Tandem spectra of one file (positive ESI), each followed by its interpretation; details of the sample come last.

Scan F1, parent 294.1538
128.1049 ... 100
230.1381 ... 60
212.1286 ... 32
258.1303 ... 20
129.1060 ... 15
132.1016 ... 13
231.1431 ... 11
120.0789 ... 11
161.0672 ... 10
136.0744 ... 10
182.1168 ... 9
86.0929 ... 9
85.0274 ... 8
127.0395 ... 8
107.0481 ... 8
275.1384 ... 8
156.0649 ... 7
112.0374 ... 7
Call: Ion C12H24NO7+, likely [M+H]+ of C12H23NO7; structure open. Estimated probability 0.95. Retention time: 0.4 min.
Peak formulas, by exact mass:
85.0274: C4H5O2+
107.0481: C7H7O+
112.0374: C5H6NO2+
120.0789: C8H10N+
127.0395: C6H7O3+
128.1049: C7H14NO+
132.1016: C6H14NO2+
136.0744: C8H10NO+
156.0649: C7H10NO3+
182.1168: C10H16NO2+
212.1286: C11H18NO3+ loss of CH6O4
230.1381: C11H20NO4+ loss of CH2O2 + H2O
258.1303: C12H20NO5+ loss of 2 H2O
Possible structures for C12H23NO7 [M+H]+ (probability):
CC(C)CC(NC(C=O)C(O)C(O)C(O)CO)C(=O)O 0.15
CCC(C)C(NC(C=O)C(O)C(O)C(O)CO)C(=O)O (in silico) 0.05
not listed 0.80

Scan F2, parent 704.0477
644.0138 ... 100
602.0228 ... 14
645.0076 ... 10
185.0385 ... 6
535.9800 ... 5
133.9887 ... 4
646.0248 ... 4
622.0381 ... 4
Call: Ion C18H21F3N3O23+; neutral C18H20F3N3O23, RDBE 9; structure open. Retention time: 0.1 min.
Peak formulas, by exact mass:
133.9887: C3HFNO4+
645.0076: C16H16F3N2O22+ loss of C2H5NO

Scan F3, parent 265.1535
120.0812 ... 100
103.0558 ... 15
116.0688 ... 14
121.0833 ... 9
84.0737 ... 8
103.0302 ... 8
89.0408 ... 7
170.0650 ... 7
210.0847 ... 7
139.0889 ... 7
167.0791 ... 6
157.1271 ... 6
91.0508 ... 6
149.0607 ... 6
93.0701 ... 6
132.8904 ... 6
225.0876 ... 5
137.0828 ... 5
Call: Ion C14H21N2O3+, likely [M+H]+ of C14H20N2O3; structure open. Class: Carboxylic acids and derivatives. Estimated probability 0.94. Retention time: 2.0 min.
Peak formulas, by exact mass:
91.0508: C2H7N2O2+
93.0701: C7H9+
116.0688: C5H10NO2+
120.0812: C8H10N+

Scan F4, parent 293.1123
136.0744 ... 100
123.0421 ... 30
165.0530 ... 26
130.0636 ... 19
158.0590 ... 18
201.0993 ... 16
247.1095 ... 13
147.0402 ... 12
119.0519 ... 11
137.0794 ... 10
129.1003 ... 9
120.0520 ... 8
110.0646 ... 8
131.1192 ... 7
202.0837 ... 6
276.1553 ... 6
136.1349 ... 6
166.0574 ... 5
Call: Tentative composition C14H17N2O5+. Estimated probability 0.84. Retention time: 1.5 min.
Peak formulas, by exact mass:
123.0421: C7H7O2+
129.1003: C6H13N2O+
130.0636: C9H8N+
136.0744: C8H10NO+
147.0402: C4H7N2O4+
158.0590: C10H8NO+
165.0530: C9H9O3+
202.0837: C12H12NO2+ loss of C2H5NO3
Possible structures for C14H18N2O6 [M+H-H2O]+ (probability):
Glutamyltyrosine, NC(CCC(=O)NC(Cc1ccc(O)cc1)C(=O)O)C(=O)O 0.21
not listed 0.79

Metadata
Species: Staphylococcus aureus
Instrument: impact
Sample metadata: time: 1.0 h; medium: RPMI + 10% LB; strain: LAC; method: positive polarity, MS2
Title: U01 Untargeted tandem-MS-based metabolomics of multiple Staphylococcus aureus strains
